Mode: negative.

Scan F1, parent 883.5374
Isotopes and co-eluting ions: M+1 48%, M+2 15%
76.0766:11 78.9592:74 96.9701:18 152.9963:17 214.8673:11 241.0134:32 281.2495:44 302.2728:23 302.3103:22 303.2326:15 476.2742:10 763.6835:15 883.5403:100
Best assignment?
Fragments are those of a phosphatidylinositol. Mass fits PI 18:1_20:4, C47H81O13P, as [M-H]-. Observed at 15.8 min. Energy setting: 40.
Peaks: 78.9592 O3P-; 96.9701 H2O4P-; 152.9963 C3H6O5P-; 241.0134 C6H10O8P-; 281.2495 C18H33O2-; 476.2742 C34H36O2-•; 883.5403 C47H80O13P- precursor

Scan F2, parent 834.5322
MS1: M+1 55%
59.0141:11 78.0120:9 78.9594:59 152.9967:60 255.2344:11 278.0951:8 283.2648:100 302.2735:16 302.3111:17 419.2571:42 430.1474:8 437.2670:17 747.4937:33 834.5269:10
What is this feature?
C46H77NO10P-; most likely C46H78NO10P as [M-H]-. No structure assigned. Class: Glycerophospholipids. Observed at 16.0 min. Energy setting: 40.
Peaks: 59.0141 C2H3O2-; 78.9594 O3P-; 152.9967 C3H6O5P-; 255.2344 C16H31O2-; 278.0951 C14H17NO3P-; 283.2648 C18H35O2-; 419.2571 C21H40O6P-; 834.5269 C46H77NO10P- precursor

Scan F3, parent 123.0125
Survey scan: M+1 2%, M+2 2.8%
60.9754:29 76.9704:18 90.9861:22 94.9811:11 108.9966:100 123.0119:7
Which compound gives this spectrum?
Tentative composition C3H7O3S-. Observed at 16.1 min. Energy setting: 40.
Peaks: 60.9754 CHOS- (C2H6O2 lost); 76.9704 CHO2S- (C2H6O lost); 90.9861 C2H3O2S- (CH4O lost); 94.9811 CH3O3S- (C2H4 lost); 108.9966 C2H5O3S- (CH2 lost); 123.0119 C3H7O3S- precursor

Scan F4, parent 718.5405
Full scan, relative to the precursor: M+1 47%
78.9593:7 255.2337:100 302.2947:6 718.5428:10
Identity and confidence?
Ion formula C39H77NO8P-; adduct and structure open. Observed at 16.1 min. Energy setting: 40.
Peaks: 78.9593 O3P-; 255.2337 C16H31O2-; 718.5428 C39H77NO8P- precursor

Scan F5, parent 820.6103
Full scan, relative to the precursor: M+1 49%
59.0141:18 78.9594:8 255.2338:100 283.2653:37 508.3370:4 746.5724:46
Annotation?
PC 16:0_18:0, C42H84NO8P, [M+CH3COO]-; phosphatidylcholine by its class-specific fragments. Observed at 16.1 min. Energy setting: 40.
Peaks: 59.0141 C2H3O2-; 78.9594 O3P-; 255.2338 C16H31O2-; 283.2653 C18H35O2-; 746.5724 C41H81NO8P- (C3H6O2 lost)

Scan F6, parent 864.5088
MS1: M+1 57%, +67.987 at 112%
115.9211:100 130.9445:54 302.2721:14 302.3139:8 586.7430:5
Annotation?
Not annotated. Observed at 16.0 min. Energy setting: 40.

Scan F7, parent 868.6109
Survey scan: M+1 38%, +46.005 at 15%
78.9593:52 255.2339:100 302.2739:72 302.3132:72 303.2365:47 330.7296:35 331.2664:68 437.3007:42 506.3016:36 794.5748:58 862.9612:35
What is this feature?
Head-group and chain ions give phosphatidylcholine: PC 16:0_22:4, C46H84NO8P, [M+CH3COO]-. Observed at 16.1 min. Energy setting: 40.
Peaks: 78.9593 O3P-; 255.2339 C16H31O2-; 331.2664 C22H35O2-; 794.5748 C45H81NO8P- (C3H6O2 lost)

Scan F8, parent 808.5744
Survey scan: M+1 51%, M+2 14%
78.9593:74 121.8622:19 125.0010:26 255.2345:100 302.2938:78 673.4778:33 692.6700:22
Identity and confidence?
Unassigned. Observed at 15.9 min. Energy setting: 40.

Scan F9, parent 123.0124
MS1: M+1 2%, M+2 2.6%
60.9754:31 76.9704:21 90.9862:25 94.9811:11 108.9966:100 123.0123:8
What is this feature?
Tentative composition C3H7O3S-. Observed at 15.9 min. Energy setting: 40.
Peaks: 60.9754 CHOS- (C2H6O2 lost); 76.9704 CHO2S- (C2H6O lost); 90.9862 C2H3O2S- (CH4O lost); 94.9811 CH3O3S- (C2H4 lost); 108.9966 C2H5O3S- (CH2 lost); 123.0123 C3H7O3S- precursor

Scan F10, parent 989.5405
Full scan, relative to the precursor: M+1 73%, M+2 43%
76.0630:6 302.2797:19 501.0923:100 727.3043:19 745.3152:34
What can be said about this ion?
No annotation. Observed at 15.9 min. Energy setting: 40.

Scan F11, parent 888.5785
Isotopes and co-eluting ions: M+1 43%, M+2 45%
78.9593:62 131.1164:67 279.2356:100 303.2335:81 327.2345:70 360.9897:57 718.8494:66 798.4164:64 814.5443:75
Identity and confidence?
Lipid: PC 40:8 (C48H80NO8P, [M+CH3COO]-). Observed at 16.0 min. Energy setting: 40.
Peaks: 78.9593 O3P-; 303.2335 C20H31O2-; 327.2345 C22H31O2-; 814.5443 C47H77NO8P- (C3H6O2 lost)

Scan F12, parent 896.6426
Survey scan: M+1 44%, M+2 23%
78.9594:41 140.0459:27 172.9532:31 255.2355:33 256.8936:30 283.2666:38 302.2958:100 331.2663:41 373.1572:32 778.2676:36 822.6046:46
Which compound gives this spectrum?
Head-group and chain ions give phosphatidylcholine: PC 18:0_22:4, C48H88NO8P, [M+CH3COO]-. Observed at 15.9 min. Energy setting: 40.
Peaks: 78.9594 O3P-; 172.9532 C4NO5P-•; 331.2663 C22H35O2-; 822.6046 C47H85NO8P- (C3H6O2 lost)

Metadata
Sample origin: Mus musculus
MS platform: Thermo Q Exactive HF hybrid Orbitrap
Sample: genotype: Shank3b knockout; material: anterior cingulate cortex; treatment: KO; chromatography: Reversed phase; Thermo Hypersil GOLD aQ (100 x 2.1mm,1.9um)
Dataset: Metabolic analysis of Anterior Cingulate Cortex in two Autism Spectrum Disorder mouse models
